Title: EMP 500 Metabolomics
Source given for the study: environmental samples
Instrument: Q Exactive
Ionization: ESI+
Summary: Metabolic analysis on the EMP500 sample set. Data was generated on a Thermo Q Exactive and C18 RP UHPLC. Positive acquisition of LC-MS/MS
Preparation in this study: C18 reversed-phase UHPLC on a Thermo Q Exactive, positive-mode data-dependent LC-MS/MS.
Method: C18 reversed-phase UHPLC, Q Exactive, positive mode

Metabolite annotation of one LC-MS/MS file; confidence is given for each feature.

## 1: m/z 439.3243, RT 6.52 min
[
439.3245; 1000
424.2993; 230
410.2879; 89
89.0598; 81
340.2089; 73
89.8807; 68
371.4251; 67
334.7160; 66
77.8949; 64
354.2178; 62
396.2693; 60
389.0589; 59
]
No annotation.

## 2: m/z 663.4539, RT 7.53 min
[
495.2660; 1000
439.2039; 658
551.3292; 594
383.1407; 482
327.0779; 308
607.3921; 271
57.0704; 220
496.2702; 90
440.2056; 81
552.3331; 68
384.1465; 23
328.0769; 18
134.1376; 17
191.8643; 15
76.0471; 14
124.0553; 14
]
C42H63O4P, [M+H]+: Tris(2,4-di-tert-butylphenyl)phosphate or an isomer (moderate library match). CC(C)(C)c1ccc(OP(=O)(Oc2ccc(C(C)(C)C)cc2C(C)(C)C)Oc2ccc(C(C)(C)C)cc2C(C)(C)C)c(C(C)(C)C)c1. Belongs to Organic phosphoric acids and derivatives.
Annotated peaks: m/z 327.0779 C18H16O4P+; m/z 383.1407 C22H24O4P+; m/z 439.2039 C26H32O4P+; m/z 495.2660 C30H40O4P+; m/z 551.3292 C34H48O4P+; m/z 607.3921 C38H56O4P+ (C4H8 lost)

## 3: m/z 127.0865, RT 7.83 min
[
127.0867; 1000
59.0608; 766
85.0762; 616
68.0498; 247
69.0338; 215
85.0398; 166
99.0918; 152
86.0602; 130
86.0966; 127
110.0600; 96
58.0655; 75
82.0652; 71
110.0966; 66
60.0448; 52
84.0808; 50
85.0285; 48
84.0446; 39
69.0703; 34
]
Composition C6H11N2O+; not identified further.
Annotated peaks: m/z 58.0655 C3H8N+ (C3H3NO lost); m/z 59.0608 C2H7N2+ (C4H4O lost); m/z 60.0448 C2H6NO+ (C4H5N lost); m/z 68.0498 C4H6N+ (C2H5NO lost); m/z 69.0338 C4H5O+ (C2H6N2 lost); m/z 69.0703 C5H9+ (CH2N2O lost); m/z 82.0652 C5H8N+ (CH3NO lost); m/z 84.0446 C4H6NO+ (C2H5N lost); m/z 84.0808 C5H10N+ (HNCO lost); m/z 85.0398 C3H5N2O+ (C3H6 lost); m/z 85.0762 C4H9N2+ (C2H2O lost); m/z 86.0602 C4H8NO+ (C2H3N lost); m/z 99.0918 C5H11N2+ (CO lost); m/z 110.0600 C6H8NO+ (NH3 lost); m/z 127.0867 C6H11N2O+ (precursor)

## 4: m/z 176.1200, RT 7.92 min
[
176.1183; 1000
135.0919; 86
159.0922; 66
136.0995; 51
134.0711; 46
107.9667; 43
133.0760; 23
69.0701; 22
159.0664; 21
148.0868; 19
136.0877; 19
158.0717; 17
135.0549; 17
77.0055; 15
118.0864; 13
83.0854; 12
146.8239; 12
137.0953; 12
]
Composition C10H14N3+; not identified further.
Annotated peaks: m/z 69.0701 C5H9+; m/z 83.0854 C6H11+ (C4H3N3 lost); m/z 133.0760 C8H9N2+ (C2H5N lost); m/z 134.0711 C7H8N3+ (C3H6 lost); m/z 135.0919 C8H11N2+ (C2H3N lost); m/z 136.0877 C7H10N3+ (C3H4 lost); m/z 136.0995 C8H12N2+•; m/z 148.0868 C8H10N3+ (C2H4 lost); m/z 159.0922 C10H11N2+ (NH3 lost); m/z 176.1183 C10H14N3+ (precursor)

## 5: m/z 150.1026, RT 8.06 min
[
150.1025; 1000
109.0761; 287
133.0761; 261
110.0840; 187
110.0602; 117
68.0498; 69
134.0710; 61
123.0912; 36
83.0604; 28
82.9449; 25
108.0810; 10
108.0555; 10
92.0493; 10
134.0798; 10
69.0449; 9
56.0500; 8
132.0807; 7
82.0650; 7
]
Composition C8H12N3+; not identified further.
Annotated peaks: m/z 68.0498 C4H6N+ (C4H6N2 lost); m/z 83.0604 C4H7N2+ (C4H5N lost); m/z 109.0761 C6H9N2+ (C2H3N lost); m/z 123.0912 C7H11N2+ (HCN lost); m/z 133.0761 C8H9N2+ (NH3 lost); m/z 134.0710 C7H8N3+ (CH4 lost); m/z 150.1025 C8H12N3+ (precursor)

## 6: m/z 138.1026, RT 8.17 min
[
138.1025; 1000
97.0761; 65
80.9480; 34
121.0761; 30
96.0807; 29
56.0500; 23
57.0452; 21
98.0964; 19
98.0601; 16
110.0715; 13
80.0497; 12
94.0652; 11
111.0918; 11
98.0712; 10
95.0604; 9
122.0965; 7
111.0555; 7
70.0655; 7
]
Composition C7H12N3+; not identified further.
Annotated peaks: m/z 56.0500 C3H6N+ (C4H6N2 lost); m/z 57.0452 C2H5N2+ (C5H7N lost); m/z 70.0655 C4H8N+ (C3H4N2 lost); m/z 80.0497 C5H6N+ (C2H6N2 lost); m/z 94.0652 C6H8N+ (CH4N2 lost); m/z 95.0604 C5H7N2+ (C2H5N lost); m/z 96.0807 C6H10N+ (CH2N2 lost); m/z 97.0761 C5H9N2+ (C2H3N lost); m/z 98.0712 C4H8N3+ (C3H4 lost); m/z 98.0964 C6H12N+ (CN2 lost); m/z 110.0715 C5H8N3+ (C2H4 lost); m/z 111.0918 C6H11N2+ (HCN lost); m/z 121.0761 C7H9N2+ (NH3 lost); m/z 138.1025 C7H12N3+ (precursor)
